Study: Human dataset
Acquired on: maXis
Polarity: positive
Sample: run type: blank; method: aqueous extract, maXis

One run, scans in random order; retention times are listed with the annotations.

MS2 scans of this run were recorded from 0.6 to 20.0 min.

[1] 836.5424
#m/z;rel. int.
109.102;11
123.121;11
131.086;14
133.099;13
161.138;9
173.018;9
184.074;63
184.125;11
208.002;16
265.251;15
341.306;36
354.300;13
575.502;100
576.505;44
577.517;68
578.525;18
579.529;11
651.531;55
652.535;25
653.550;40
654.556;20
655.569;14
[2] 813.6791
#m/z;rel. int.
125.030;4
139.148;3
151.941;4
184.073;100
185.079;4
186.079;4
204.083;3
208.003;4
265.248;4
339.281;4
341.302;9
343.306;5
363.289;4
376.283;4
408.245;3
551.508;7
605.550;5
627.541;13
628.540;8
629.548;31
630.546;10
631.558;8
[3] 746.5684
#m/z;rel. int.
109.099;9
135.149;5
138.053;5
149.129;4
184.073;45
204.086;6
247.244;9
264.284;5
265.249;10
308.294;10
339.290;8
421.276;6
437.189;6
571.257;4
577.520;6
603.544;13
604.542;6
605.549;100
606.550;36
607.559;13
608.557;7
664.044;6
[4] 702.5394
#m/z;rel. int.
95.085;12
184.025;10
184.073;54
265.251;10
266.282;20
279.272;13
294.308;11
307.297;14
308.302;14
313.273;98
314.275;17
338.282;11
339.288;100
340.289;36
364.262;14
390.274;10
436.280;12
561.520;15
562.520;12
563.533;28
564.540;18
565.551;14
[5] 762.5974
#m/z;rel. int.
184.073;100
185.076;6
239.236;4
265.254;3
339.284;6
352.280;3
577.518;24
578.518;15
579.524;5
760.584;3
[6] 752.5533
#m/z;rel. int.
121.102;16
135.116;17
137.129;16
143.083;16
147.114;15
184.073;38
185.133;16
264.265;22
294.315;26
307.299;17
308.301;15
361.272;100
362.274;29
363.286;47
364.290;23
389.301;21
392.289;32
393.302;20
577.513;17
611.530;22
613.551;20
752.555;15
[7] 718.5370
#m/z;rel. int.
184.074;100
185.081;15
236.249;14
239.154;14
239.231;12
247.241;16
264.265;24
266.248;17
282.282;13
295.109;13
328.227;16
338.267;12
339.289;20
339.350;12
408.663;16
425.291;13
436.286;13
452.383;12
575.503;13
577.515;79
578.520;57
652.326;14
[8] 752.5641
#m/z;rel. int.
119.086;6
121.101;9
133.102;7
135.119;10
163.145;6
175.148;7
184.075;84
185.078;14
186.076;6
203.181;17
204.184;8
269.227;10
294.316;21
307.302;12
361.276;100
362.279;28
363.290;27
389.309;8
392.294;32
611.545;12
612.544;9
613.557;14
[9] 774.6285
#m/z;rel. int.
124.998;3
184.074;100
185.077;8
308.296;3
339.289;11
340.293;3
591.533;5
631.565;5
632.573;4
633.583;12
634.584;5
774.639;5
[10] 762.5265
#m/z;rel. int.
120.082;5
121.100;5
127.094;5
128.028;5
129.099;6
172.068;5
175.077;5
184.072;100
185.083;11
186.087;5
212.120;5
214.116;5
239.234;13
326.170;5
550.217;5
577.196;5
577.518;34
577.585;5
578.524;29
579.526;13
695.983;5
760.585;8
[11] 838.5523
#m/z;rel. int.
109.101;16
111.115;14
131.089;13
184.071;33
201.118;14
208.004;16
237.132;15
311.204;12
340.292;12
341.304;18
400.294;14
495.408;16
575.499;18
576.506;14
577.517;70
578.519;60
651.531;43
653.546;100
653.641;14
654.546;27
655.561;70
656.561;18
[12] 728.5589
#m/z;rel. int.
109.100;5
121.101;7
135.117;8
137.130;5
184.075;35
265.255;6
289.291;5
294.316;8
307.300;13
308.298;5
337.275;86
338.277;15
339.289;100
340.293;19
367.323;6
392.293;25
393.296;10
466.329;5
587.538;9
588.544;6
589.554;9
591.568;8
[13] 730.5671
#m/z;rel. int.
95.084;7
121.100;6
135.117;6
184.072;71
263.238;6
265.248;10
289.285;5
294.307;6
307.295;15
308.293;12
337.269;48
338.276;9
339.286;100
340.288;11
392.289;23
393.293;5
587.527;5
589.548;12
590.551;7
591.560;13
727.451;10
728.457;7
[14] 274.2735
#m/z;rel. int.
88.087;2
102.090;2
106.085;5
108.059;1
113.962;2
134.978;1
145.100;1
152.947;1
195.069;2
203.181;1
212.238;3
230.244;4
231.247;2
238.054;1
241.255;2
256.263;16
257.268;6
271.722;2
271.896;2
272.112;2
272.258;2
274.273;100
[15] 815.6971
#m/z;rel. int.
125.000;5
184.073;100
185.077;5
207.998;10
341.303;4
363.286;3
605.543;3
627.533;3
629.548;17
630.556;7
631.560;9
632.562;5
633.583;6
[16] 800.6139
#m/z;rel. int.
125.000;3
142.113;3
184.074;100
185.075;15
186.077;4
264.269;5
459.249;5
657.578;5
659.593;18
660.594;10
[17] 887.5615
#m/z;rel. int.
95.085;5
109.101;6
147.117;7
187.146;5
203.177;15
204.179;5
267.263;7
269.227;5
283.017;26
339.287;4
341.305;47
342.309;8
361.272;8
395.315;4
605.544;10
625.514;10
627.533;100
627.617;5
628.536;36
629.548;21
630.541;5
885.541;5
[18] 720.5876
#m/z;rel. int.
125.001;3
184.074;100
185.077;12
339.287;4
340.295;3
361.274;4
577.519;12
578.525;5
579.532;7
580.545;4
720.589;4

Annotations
1 (836.5424): PS 40:6, C46H78NO10P, [M+H]+; phosphatidylserine by its class-specific fragments. RT 457 s.
2 (813.6791): sphingomyelin; SM 42:2;O2; C47H93N2O6P; [M+H]+. RT 848 s.
3 (746.5684): Composition C41H81NO8P+; not identified further. Class: Glycerophospholipids. RT 850 s.
4 (702.5394): Composition C39H77NO7P+; not identified further. Class: Glycerophospholipids. RT 888 s.
5 (762.5974): Lipid: PC 34:0 (C42H84NO8P, [M+H]+). RT 618 s.
6 (752.5533): Composition C41H80NNaO7P+; not identified further. Class: Glycerophospholipids. This ion alone may not settle the call. RT 445 s.
7 (718.5370): Composition C39H77NO8P+; not identified further. Class: Glycerophospholipids. RT 458 s.
8 (752.5641): Composition C43H79NO7P+; not identified further. Class: Glycerophospholipids. RT 650 s.
9 (774.6285): Lipid PC O-36:1 (C44H88NO7P, [M+H]+); chains and positions are not fixed. RT 1127 s.
10 (762.5265): Fragments: 578.524 C33H73NO4P+, 577.518 C37H69O4+, 326.170 C13H29NO6P+, 121.100 C9H13+. Fragments are those of a phosphatidylserine. Mass fits PS 34:1, C40H76NO10P, as [M+H]+. RT 116 s.
11 (838.5523): Fragments are those of a phosphatidylserine. Mass fits PS 40:5, C46H80NO10P, as [M+H]+. RT 116 s.
12 (728.5589): Composition C41H79NO7P+; not identified further. Class: Glycerophospholipids. RT 178 s.
13 (730.5671): Composition C41H81NO7P+; not identified further. Class: Glycerophospholipids. RT 387 s.
14 (274.2735): Peaks explained: 256.263 C16H34NO+, 212.238 C14H30N+, 106.085 C4H12NO2+, 102.090 C5H12NO+. Composition C16H36NO2+; not identified further. RT 117 s.
15 (815.6971): [M+H]+ of SM 42:1;O2, C47H95N2O6P (rule-based lipid annotation). RT 1178 s.
16 (800.6139): Composition C45H87NO8P+; not identified further. Class: Glycerophospholipids. RT 214 s.
17 (887.5615): Likely formula C47H83O13P ([M+H]+, ion C47H84O13P+). Class: Glycerophospholipids. RT 698 s.
18 (720.5876): Level 3: PC O-32:0 | C40H82NO7P | [M+H]+. RT 655 s.
